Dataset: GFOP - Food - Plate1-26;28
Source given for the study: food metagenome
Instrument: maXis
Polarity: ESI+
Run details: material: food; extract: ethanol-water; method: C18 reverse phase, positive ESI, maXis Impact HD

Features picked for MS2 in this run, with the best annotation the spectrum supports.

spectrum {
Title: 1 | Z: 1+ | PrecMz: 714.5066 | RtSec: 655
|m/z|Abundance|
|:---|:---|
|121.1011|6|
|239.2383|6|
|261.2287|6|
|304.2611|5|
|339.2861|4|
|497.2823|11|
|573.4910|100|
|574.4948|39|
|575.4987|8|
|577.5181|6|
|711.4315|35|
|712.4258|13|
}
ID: Lipid: PE 34:3 (C39H72NO8P, [M+H]+).
Peak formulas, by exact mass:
121.1011: C9H13+
239.2383: C16H31O+
573.4910: C37H65O4+

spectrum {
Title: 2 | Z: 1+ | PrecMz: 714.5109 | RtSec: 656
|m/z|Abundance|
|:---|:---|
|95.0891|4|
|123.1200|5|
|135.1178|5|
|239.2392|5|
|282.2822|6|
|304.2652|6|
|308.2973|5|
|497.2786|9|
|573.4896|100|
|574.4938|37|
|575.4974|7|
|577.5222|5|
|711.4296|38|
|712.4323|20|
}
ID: Level 3: PE 34:3 | C39H72NO8P | [M+H]+.
Peak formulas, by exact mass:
135.1178: C10H15+
239.2392: C16H31O+
304.2652: C20H34NO+
308.2973: C20H38NO+
573.4896: C37H65O4+
577.5222: C37H69O4+

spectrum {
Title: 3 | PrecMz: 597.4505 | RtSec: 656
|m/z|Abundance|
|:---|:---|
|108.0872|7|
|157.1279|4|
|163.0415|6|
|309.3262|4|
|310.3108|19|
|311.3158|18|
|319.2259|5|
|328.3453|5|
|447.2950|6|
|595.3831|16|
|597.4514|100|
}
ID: No confident match or formula.

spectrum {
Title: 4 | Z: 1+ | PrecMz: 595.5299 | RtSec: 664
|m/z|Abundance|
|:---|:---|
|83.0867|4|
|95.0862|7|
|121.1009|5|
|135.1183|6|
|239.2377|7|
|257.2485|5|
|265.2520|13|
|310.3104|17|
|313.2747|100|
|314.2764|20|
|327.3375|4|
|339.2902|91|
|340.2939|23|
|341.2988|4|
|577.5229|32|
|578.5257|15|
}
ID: Tentative composition C37H71O5+.
Peak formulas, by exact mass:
83.0867: C6H11+
95.0862: C7H11+
121.1009: C9H13+
135.1183: C10H15+
239.2377: C16H31O+
257.2485: C16H33O2+
313.2747: C19H37O3+
339.2902: C21H39O3+
577.5229: C37H69O4+ (loss of H2O)

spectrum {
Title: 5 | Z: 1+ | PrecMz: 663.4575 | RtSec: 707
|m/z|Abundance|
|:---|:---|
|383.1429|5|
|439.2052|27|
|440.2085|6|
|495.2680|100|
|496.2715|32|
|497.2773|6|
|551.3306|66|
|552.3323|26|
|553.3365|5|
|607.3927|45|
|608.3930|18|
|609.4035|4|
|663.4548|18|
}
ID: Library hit: Tris(2,4-di-tert-butylphenyl)phosphate; C42H63O4P; [M+H]+; CC(C)(C)c1ccc(OP(=O)(Oc2ccc(C(C)(C)C)cc2C(C)(C)C)Oc2ccc(C(C)(C)C)cc2C(C)(C)C)c(C(C)(C)C)c1. Belongs to Organic phosphoric acids and derivatives.
Peak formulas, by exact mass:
383.1429: C22H24O4P+
439.2052: C26H32O4P+
495.2680: C30H40O4P+
551.3306: C34H48O4P+
607.3927: C38H56O4P+ (loss of C4H8)
663.4548: precursor

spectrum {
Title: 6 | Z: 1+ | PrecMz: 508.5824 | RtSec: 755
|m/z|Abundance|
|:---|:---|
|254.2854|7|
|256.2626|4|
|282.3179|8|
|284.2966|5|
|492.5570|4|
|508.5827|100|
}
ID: Ion formula C35H74N+; adduct and structure open.
Peak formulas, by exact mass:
254.2854: C17H36N+
282.3179: C19H40N+
508.5827: precursor
Candidates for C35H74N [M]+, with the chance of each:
hexadecyl-dioctyl-propylazanium, CCCCCCCCCCCCCCCC[N+](CCC)(CCCCCCCC)CCCCCCCC (0.07)
heptadecyl(trihexyl)azanium, CCCCCCCCCCCCCCCCC[N+](CCCCCC)(CCCCCC)CCCCCC (0.04)
trioctyl(undecyl)azanium, CCCCCCCCCCC[N+](CCCCCCCC)(CCCCCCCC)CCCCCCCC (0.03)
heptadecyl-hexadecyl-dimethylazanium, CCCCCCCCCCCCCCCCC[N+](C)(C)CCCCCCCCCCCCCCCC (0.03)
something else (0.83)

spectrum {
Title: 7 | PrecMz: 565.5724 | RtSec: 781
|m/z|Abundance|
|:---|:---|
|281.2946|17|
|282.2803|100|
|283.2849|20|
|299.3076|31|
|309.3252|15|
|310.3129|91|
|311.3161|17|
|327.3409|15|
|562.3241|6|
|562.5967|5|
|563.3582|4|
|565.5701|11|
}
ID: Not annotated.

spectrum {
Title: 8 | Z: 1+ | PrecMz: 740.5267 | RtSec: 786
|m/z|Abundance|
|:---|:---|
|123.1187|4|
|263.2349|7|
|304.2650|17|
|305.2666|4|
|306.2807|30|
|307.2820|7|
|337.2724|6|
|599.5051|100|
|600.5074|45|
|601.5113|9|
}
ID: Fragments are those of a phosphatidylethanolamine. Mass fits PE 36:4, C41H74NO8P, as [M+H]+.
Peak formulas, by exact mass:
304.2650: C20H34NO+
306.2807: C20H36NO+
599.5051: C39H67O4+
